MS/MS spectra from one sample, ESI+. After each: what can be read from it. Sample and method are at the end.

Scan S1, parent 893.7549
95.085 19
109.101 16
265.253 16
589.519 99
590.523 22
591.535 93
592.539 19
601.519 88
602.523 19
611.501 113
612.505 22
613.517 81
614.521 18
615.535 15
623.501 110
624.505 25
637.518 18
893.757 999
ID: Ion C56H102NaO6+, likely [M+Na]+ of C56H102O6; structure open. Class: Glycerolipids. Confidence 0.96. Eluted at 1677 s.
Peak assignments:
- 893.757: C56H102NaO6+ (precursor)
- 637.518: C40H70NaO4+
- 623.501: C39H68NaO4+
- 615.535: C40H71O4+
- 601.519: C39H69O4+
- 591.535: C38H71O4+
- 589.519: C38H69O4+
- 265.253: C18H33O+
- 109.101: C8H13+
- 95.085: C7H11+

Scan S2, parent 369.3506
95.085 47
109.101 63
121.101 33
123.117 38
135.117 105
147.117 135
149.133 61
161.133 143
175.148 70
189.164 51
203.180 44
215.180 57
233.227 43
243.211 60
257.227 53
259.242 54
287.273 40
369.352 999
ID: Ion formula C27H45+; adduct and structure open. Class: Steroids and steroid derivatives. Confidence 1.00. Eluted at 1681 s.
Peak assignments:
- 369.352: C27H45+ (precursor)
- 287.273: C21H35+ (C6H10 lost)
- 259.242: C19H31+ (C8H14 lost)
- 257.227: C19H29+ (C8H16 lost)
- 243.211: C18H27+ (C9H18 lost)
- 233.227: C17H29+ (C10H16 lost)
- 215.180: C16H23+ (C11H22 lost)
- 203.180: C15H23+ (C12H22 lost)
- 189.164: C14H21+ (C13H24 lost)
- 175.148: C13H19+ (C14H26 lost)
- 161.133: C12H17+
- 149.133: C11H17+
- 147.117: C11H15+
- 135.117: C10H15+
- 123.117: C9H15+
- 121.101: C9H13+
- 109.101: C8H13+
- 95.085: C7H11+

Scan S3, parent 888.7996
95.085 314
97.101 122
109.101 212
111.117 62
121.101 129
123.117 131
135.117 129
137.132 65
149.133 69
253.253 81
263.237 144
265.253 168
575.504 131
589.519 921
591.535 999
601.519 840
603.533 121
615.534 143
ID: [M+NH4]+ of TG 53:3, C56H102O6 (rule-based lipid annotation). Eluted at 1682 s.
Peak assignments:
- 615.534: C40H71O4+
- 603.533: C39H71O4+
- 601.519: C39H69O4+
- 591.535: C38H71O4+
- 589.519: C38H69O4+
- 575.504: C37H67O4+
- 265.253: C18H33O+
- 263.237: C18H31O+
- 253.253: C17H33O+
- 149.133: C11H17+
- 137.132: C10H17+
- 135.117: C10H15+
- 123.117: C9H15+
- 121.101: C9H13+
- 111.117: C8H15+
- 109.101: C8H13+
- 97.101: C7H13+
- 95.085: C7H11+

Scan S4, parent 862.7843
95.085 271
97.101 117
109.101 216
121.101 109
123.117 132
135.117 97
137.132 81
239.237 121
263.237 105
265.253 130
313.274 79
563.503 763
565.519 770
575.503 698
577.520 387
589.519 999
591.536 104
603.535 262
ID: Level 3: TG 51:2 | C54H100O6 | [M+NH4]+. Sum composition; the individual chains are not resolved. Eluted at 1682 s.
Peak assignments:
- 603.535: C39H71O4+
- 591.536: C38H71O4+
- 589.519: C38H69O4+
- 577.520: C37H69O4+
- 575.503: C37H67O4+
- 565.519: C36H69O4+
- 563.503: C36H67O4+
- 313.274: C19H37O3+
- 265.253: C18H33O+
- 263.237: C18H31O+
- 239.237: C16H31O+
- 137.132: C10H17+
- 135.117: C10H15+
- 123.117: C9H15+
- 121.101: C9H13+
- 109.101: C8H13+
- 97.101: C7H13+
- 95.085: C7H11+

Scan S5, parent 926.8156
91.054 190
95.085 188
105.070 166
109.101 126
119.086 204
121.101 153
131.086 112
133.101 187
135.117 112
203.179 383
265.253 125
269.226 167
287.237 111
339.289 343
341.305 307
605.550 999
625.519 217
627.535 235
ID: [M+NH4]+ of TG 56:5, C59H104O6 (rule-based lipid annotation). Eluted at 1683 s.
Peak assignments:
- 627.535: C41H71O4+
- 625.519: C41H69O4+
- 605.550: C39H73O4+
- 341.305: C21H41O3+
- 339.289: C21H39O3+
- 287.237: C20H31O+
- 269.226: C20H29+
- 265.253: C18H33O+
- 203.179: C15H23+
- 135.117: C10H15+
- 133.101: C10H13+
- 131.086: C10H11+
- 121.101: C9H13+
- 119.086: C9H11+
- 109.101: C8H13+
- 105.070: C8H9+
- 95.085: C7H11+
- 91.054: C7H7+

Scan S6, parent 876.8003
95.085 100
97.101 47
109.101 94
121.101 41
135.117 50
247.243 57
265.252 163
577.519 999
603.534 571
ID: Lipid: TG 52:2 (C55H102O6, [M+NH4]+). Sum composition; the individual chains are not resolved. Eluted at 1684 s.
Peak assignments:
- 603.534: C39H71O4+
- 577.519: C37H69O4+
- 265.252: C18H33O+
- 135.117: C10H15+
- 121.101: C9H13+
- 109.101: C8H13+
- 97.101: C7H13+
- 95.085: C7H11+

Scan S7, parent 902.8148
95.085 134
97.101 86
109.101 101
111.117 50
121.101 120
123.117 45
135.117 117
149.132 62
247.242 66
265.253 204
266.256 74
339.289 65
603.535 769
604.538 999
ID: Level 3: TG 54:3 | C57H104O6 | [M+NH4]+. Sum composition; the individual chains are not resolved. Eluted at 1684 s.
Peak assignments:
- 603.535: C39H71O4+
- 339.289: C21H39O3+
- 265.253: C18H33O+
- 247.242: C18H31+
- 149.132: C11H17+
- 135.117: C10H15+
- 123.117: C9H15+
- 121.101: C9H13+
- 111.117: C8H15+
- 109.101: C8H13+
- 97.101: C7H13+
- 95.085: C7H11+

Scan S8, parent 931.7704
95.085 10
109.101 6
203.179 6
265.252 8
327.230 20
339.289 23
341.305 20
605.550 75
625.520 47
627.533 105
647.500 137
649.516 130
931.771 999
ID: Ion C59H104NaO6+, likely [M+Na]+ of C59H104O6; structure open. Class: Glycerolipids. Confidence 0.99. Eluted at 1684 s.
Peak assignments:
- 931.771: C59H104NaO6+ (precursor)
- 647.500: C41H68NaO4+
- 625.520: C41H69O4+
- 341.305: C21H41O3+
- 339.289: C21H39O3+
- 327.230: C20H32NaO2+
- 265.252: C18H33O+
- 203.179: C15H23+
- 109.101: C8H13+
- 95.085: C7H11+

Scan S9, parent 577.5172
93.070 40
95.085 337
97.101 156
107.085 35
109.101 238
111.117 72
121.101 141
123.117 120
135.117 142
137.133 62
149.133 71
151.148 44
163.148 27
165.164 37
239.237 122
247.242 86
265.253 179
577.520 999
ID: Ion formula C37H69O4+; adduct and structure open. Class: Glycerolipids. Confidence 1.00. Eluted at 1687 s.
Peak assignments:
- 577.520: C37H69O4+ (precursor)
- 265.253: C18H33O+
- 247.242: C18H31+
- 239.237: C16H31O+
- 165.164: C12H21+
- 163.148: C12H19+
- 151.148: C11H19+
- 149.133: C11H17+
- 137.133: C10H17+
- 135.117: C10H15+
- 123.117: C9H15+
- 121.101: C9H13+
- 111.117: C8H15+
- 109.101: C8H13+
- 107.085: C8H11+
- 97.101: C7H13+
- 95.085: C7H11+
- 93.070: C7H9+

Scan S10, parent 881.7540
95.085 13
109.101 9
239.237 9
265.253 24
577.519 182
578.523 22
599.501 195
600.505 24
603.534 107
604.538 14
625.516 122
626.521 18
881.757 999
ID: Ion C55H102NaO6+, likely [M+Na]+ of C55H102O6; structure open. Class: Glycerolipids. Confidence 0.94. Eluted at 1688 s.
Peak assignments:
- 881.757: C55H102NaO6+ (precursor)
- 625.516: C39H70NaO4+
- 577.519: C37H69O4+
- 265.253: C18H33O+
- 239.237: C16H31O+
- 109.101: C8H13+
- 95.085: C7H11+

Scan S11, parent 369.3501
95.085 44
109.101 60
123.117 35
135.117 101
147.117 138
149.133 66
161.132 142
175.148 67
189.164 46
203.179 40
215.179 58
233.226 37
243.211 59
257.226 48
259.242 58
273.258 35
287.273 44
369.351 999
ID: Ion formula C27H45+; adduct and structure open. Class: Steroids and steroid derivatives. Confidence 1.00. Eluted at 1691 s.
Peak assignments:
- 369.351: C27H45+ (precursor)
- 287.273: C21H35+ (C6H10 lost)
- 273.258: C20H33+ (C7H12 lost)
- 259.242: C19H31+ (C8H14 lost)
- 257.226: C19H29+ (C8H16 lost)
- 243.211: C18H27+ (C9H18 lost)
- 233.226: C17H29+ (C10H16 lost)
- 215.179: C16H23+ (C11H22 lost)
- 203.179: C15H23+ (C12H22 lost)
- 189.164: C14H21+ (C13H24 lost)
- 175.148: C13H19+ (C14H26 lost)
- 161.132: C12H17+
- 149.133: C11H17+
- 147.117: C11H15+
- 135.117: C10H15+
- 123.117: C9H15+
- 109.101: C8H13+
- 95.085: C7H11+

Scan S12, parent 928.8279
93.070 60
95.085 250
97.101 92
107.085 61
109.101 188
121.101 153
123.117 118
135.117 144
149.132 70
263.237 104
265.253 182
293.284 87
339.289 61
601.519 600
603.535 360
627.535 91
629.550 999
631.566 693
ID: Level 3: TG 56:4 | C59H106O6 | [M+NH4]+. Eluted at 1692 s.
Peak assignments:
- 631.566: C41H75O4+
- 629.550: C41H73O4+
- 627.535: C41H71O4+
- 603.535: C39H71O4+
- 601.519: C39H69O4+
- 339.289: C21H39O3+
- 293.284: C20H37O+
- 265.253: C18H33O+
- 263.237: C18H31O+
- 149.132: C11H17+
- 135.117: C10H15+
- 123.117: C9H15+
- 121.101: C9H13+
- 109.101: C8H13+
- 107.085: C8H11+
- 97.101: C7H13+
- 95.085: C7H11+
- 93.070: C7H9+

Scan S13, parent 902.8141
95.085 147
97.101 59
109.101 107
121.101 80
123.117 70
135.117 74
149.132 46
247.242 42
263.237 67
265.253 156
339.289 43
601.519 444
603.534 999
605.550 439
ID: triacylglycerol; TG 54:3; C57H104O6; [M+NH4]+. Eluted at 1694 s.
Peak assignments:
- 605.550: C39H73O4+
- 603.534: C39H71O4+
- 601.519: C39H69O4+
- 339.289: C21H39O3+
- 265.253: C18H33O+
- 263.237: C18H31O+
- 247.242: C18H31+
- 149.132: C11H17+
- 135.117: C10H15+
- 123.117: C9H15+
- 121.101: C9H13+
- 109.101: C8H13+
- 97.101: C7H13+
- 95.085: C7H11+

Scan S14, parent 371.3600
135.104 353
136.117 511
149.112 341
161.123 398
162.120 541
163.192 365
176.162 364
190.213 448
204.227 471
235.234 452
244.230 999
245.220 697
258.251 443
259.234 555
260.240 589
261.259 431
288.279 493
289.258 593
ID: No confident match or formula. Eluted at 1694 s.

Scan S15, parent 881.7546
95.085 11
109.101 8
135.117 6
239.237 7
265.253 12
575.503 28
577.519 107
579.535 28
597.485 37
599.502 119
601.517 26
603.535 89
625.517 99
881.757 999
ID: Ion C55H102NaO6+, likely [M+Na]+ of C55H102O6; structure open. Class: Glycerolipids. Confidence 0.94. Eluted at 1697 s.
Peak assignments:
- 881.757: C55H102NaO6+ (precursor)
- 625.517: C39H70NaO4+
- 603.535: C39H71O4+
- 597.485: C37H66NaO4+
- 579.535: C37H71O4+
- 577.519: C37H69O4+
- 265.253: C18H33O+
- 239.237: C16H31O+
- 135.117: C10H15+
- 109.101: C8H13+
- 95.085: C7H11+

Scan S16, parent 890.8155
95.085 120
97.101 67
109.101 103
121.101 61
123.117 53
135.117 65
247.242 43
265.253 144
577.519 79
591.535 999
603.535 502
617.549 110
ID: triacylglycerol; TG 53:2; C56H104O6; [M+NH4]+. Only the total of carbons and double bonds is known. Eluted at 1698 s.
Peak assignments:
- 617.549: C40H73O4+
- 603.535: C39H71O4+
- 591.535: C38H71O4+
- 577.519: C37H69O4+
- 265.253: C18H33O+
- 247.242: C18H31+
- 135.117: C10H15+
- 123.117: C9H15+
- 121.101: C9H13+
- 109.101: C8H13+
- 97.101: C7H13+
- 95.085: C7H11+

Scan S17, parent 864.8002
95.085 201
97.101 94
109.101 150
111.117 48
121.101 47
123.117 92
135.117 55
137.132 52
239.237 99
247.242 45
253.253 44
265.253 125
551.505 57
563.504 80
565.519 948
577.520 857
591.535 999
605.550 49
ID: Lipid: TG 51:1 (C54H102O6, [M+NH4]+). Eluted at 1700 s.
Peak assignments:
- 605.550: C39H73O4+
- 591.535: C38H71O4+
- 577.520: C37H69O4+
- 565.519: C36H69O4+
- 563.504: C36H67O4+
- 551.505: C35H67O4+
- 265.253: C18H33O+
- 253.253: C17H33O+
- 247.242: C18H31+
- 239.237: C16H31O+
- 137.132: C10H17+
- 135.117: C10H15+
- 123.117: C9H15+
- 121.101: C9H13+
- 111.117: C8H15+
- 109.101: C8H13+
- 97.101: C7H13+
- 95.085: C7H11+

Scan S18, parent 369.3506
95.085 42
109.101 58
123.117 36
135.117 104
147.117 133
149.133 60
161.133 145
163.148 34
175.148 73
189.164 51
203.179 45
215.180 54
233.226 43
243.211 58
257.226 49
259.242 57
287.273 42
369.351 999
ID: Ion formula C27H45+; adduct and structure open. Class: Steroids and steroid derivatives. Confidence 1.00. Eluted at 1702 s.
Peak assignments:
- 369.351: C27H45+ (precursor)
- 287.273: C21H35+ (C6H10 lost)
- 259.242: C19H31+ (C8H14 lost)
- 257.226: C19H29+ (C8H16 lost)
- 243.211: C18H27+ (C9H18 lost)
- 233.226: C17H29+ (C10H16 lost)
- 215.180: C16H23+ (C11H22 lost)
- 203.179: C15H23+ (C12H22 lost)
- 189.164: C14H21+ (C13H24 lost)
- 175.148: C13H19+ (C14H26 lost)
- 163.148: C12H19+
- 161.133: C12H17+
- 149.133: C11H17+
- 147.117: C11H15+
- 135.117: C10H15+
- 123.117: C9H15+
- 109.101: C8H13+
- 95.085: C7H11+

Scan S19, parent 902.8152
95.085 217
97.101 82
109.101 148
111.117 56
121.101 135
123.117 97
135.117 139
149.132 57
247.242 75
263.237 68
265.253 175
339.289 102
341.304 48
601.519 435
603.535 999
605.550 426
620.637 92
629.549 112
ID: triacylglycerol; TG 54:3; C57H104O6; [M+NH4]+. Sum composition; the individual chains are not resolved. Eluted at 1703 s.
Peak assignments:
- 629.549: C41H73O4+
- 605.550: C39H73O4+
- 603.535: C39H71O4+
- 601.519: C39H69O4+
- 341.304: C21H41O3+
- 339.289: C21H39O3+
- 265.253: C18H33O+
- 263.237: C18H31O+
- 247.242: C18H31+
- 149.132: C11H17+
- 135.117: C10H15+
- 123.117: C9H15+
- 121.101: C9H13+
- 111.117: C8H15+
- 109.101: C8H13+
- 97.101: C7H13+
- 95.085: C7H11+

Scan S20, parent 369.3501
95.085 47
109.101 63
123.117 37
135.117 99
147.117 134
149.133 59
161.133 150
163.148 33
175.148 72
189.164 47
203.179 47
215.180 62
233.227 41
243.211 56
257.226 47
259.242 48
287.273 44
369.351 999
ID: Ion formula C27H45+; adduct and structure open. Class: Steroids and steroid derivatives. Confidence 1.00. Eluted at 1710 s.
Peak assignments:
- 369.351: C27H45+ (precursor)
- 287.273: C21H35+ (C6H10 lost)
- 259.242: C19H31+ (C8H14 lost)
- 257.226: C19H29+ (C8H16 lost)
- 243.211: C18H27+ (C9H18 lost)
- 233.227: C17H29+ (C10H16 lost)
- 215.180: C16H23+ (C11H22 lost)
- 203.179: C15H23+ (C12H22 lost)
- 189.164: C14H21+ (C13H24 lost)
- 175.148: C13H19+ (C14H26 lost)
- 163.148: C12H19+
- 161.133: C12H17+
- 149.133: C11H17+
- 147.117: C11H15+
- 135.117: C10H15+
- 123.117: C9H15+
- 109.101: C8H13+
- 95.085: C7H11+

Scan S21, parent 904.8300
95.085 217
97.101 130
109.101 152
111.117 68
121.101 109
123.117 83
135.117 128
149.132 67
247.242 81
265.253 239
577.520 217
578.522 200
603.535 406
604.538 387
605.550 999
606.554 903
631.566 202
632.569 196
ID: [M+NH4]+ of TG 54:2, C57H106O6 (rule-based lipid annotation). Only the total of carbons and double bonds is known. Eluted at 1715 s.
Peak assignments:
- 631.566: C41H75O4+
- 605.550: C39H73O4+
- 603.535: C39H71O4+
- 577.520: C37H69O4+
- 265.253: C18H33O+
- 247.242: C18H31+
- 149.132: C11H17+
- 135.117: C10H15+
- 123.117: C9H15+
- 121.101: C9H13+
- 111.117: C8H15+
- 109.101: C8H13+
- 97.101: C7H13+
- 95.085: C7H11+

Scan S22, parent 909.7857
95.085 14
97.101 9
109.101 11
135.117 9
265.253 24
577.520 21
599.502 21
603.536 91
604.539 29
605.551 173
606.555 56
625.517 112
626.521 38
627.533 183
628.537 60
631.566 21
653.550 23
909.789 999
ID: Ion C57H106NaO6+, likely [M+Na]+ of C57H106O6; structure open. Class: Glycerolipids. Confidence 0.96. Eluted at 1717 s.
Peak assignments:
- 909.789: C57H106NaO6+ (precursor)
- 653.550: C41H74NaO4+
- 625.517: C39H70NaO4+
- 605.551: C39H73O4+
- 603.536: C39H71O4+
- 577.520: C37H69O4+
- 265.253: C18H33O+
- 135.117: C10H15+
- 109.101: C8H13+
- 97.101: C7H13+
- 95.085: C7H11+

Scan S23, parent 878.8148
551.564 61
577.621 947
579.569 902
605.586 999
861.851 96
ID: Ion C55H108NO6+, likely [M+NH4]+ of C55H104O6; structure open. Class: Glycerolipids. Confidence 0.94. Eluted at 1717 s.
Peak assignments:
- 605.586: C40H77O3+
- 579.569: C38H75O3+

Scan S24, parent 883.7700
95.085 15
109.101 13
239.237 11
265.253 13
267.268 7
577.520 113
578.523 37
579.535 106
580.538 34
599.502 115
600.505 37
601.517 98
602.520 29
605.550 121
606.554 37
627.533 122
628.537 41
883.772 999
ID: Ion C55H104NaO6+, likely [M+Na]+ of C55H104O6; structure open. Class: Glycerolipids. Confidence 0.99. Eluted at 1718 s.
Peak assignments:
- 883.772: C55H104NaO6+ (precursor)
- 627.533: C39H72NaO4+
- 605.550: C39H73O4+
- 599.502: C37H68NaO4+
- 579.535: C37H71O4+
- 577.520: C37H69O4+
- 267.268: C18H35O+
- 265.253: C18H33O+
- 239.237: C16H31O+
- 109.101: C8H13+
- 95.085: C7H11+

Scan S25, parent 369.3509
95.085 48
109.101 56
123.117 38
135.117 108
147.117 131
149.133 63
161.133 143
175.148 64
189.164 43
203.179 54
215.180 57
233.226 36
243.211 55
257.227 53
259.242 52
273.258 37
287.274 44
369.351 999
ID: Ion formula C27H45+; adduct and structure open. Class: Steroids and steroid derivatives. Confidence 1.00. Eluted at 1719 s.
Peak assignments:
- 369.351: C27H45+ (precursor)
- 287.274: C21H35+ (C6H10 lost)
- 273.258: C20H33+ (C7H12 lost)
- 259.242: C19H31+ (C8H14 lost)
- 257.227: C19H29+ (C8H16 lost)
- 243.211: C18H27+ (C9H18 lost)
- 233.226: C17H29+ (C10H16 lost)
- 215.180: C16H23+ (C11H22 lost)
- 203.179: C15H23+ (C12H22 lost)
- 189.164: C14H21+ (C13H24 lost)
- 175.148: C13H19+ (C14H26 lost)
- 161.133: C12H17+
- 149.133: C11H17+
- 147.117: C11H15+
- 135.117: C10H15+
- 123.117: C9H15+
- 109.101: C8H13+
- 95.085: C7H11+

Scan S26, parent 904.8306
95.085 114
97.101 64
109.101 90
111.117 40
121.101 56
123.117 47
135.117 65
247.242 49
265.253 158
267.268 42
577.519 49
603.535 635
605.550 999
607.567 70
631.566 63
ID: triacylglycerol; TG 54:2; C57H106O6; [M+NH4]+. Eluted at 1723 s.
Peak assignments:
- 631.566: C41H75O4+
- 607.567: C39H75O4+
- 605.550: C39H73O4+
- 603.535: C39H71O4+
- 577.519: C37H69O4+
- 267.268: C18H35O+
- 265.253: C18H33O+
- 247.242: C18H31+
- 135.117: C10H15+
- 123.117: C9H15+
- 121.101: C9H13+
- 111.117: C8H15+
- 109.101: C8H13+
- 97.101: C7H13+
- 95.085: C7H11+

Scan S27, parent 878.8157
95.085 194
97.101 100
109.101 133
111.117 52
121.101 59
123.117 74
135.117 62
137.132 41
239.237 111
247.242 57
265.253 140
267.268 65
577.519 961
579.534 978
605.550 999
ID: Lipid: TG 52:1 (C55H104O6, [M+NH4]+). Eluted at 1725 s.
Peak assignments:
- 605.550: C39H73O4+
- 579.534: C37H71O4+
- 577.519: C37H69O4+
- 267.268: C18H35O+
- 265.253: C18H33O+
- 247.242: C18H31+
- 239.237: C16H31O+
- 137.132: C10H17+
- 135.117: C10H15+
- 123.117: C9H15+
- 121.101: C9H13+
- 111.117: C8H15+
- 109.101: C8H13+
- 97.101: C7H13+
- 95.085: C7H11+

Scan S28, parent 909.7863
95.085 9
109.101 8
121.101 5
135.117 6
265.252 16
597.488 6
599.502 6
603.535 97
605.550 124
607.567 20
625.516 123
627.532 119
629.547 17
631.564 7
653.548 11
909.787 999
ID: Ion C57H106NaO6+, likely [M+Na]+ of C57H106O6; structure open. Class: Glycerolipids. Confidence 0.99. Eluted at 1726 s.
Peak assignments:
- 909.787: C57H106NaO6+ (precursor)
- 653.548: C41H74NaO4+
- 629.547: C39H74NaO4+
- 625.516: C39H70NaO4+
- 607.567: C39H75O4+
- 603.535: C39H71O4+
- 265.252: C18H33O+
- 135.117: C10H15+
- 121.101: C9H13+
- 109.101: C8H13+
- 95.085: C7H11+

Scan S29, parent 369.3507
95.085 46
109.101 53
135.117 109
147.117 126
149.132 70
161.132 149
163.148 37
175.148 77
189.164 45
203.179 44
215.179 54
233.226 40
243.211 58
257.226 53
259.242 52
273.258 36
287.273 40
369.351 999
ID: Ion formula C27H45+; adduct and structure open. Class: Steroids and steroid derivatives. Confidence 1.00. Eluted at 1727 s.
Peak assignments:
- 369.351: C27H45+ (precursor)
- 287.273: C21H35+ (C6H10 lost)
- 273.258: C20H33+ (C7H12 lost)
- 259.242: C19H31+ (C8H14 lost)
- 257.226: C19H29+ (C8H16 lost)
- 243.211: C18H27+ (C9H18 lost)
- 233.226: C17H29+ (C10H16 lost)
- 215.179: C16H23+ (C11H22 lost)
- 203.179: C15H23+ (C12H22 lost)
- 189.164: C14H21+ (C13H24 lost)
- 175.148: C13H19+ (C14H26 lost)
- 163.148: C12H19+
- 161.132: C12H17+
- 149.132: C11H17+
- 147.117: C11H15+
- 135.117: C10H15+
- 109.101: C8H13+
- 95.085: C7H11+

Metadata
Organism or sample type: Homo sapiens
MS platform: LTQ Velos ETD
Run details: material: blood plasma; clinical group: undiagnosed disease network participant (proband or relative); method: LC-MS/MS lipidomics positive mode
Data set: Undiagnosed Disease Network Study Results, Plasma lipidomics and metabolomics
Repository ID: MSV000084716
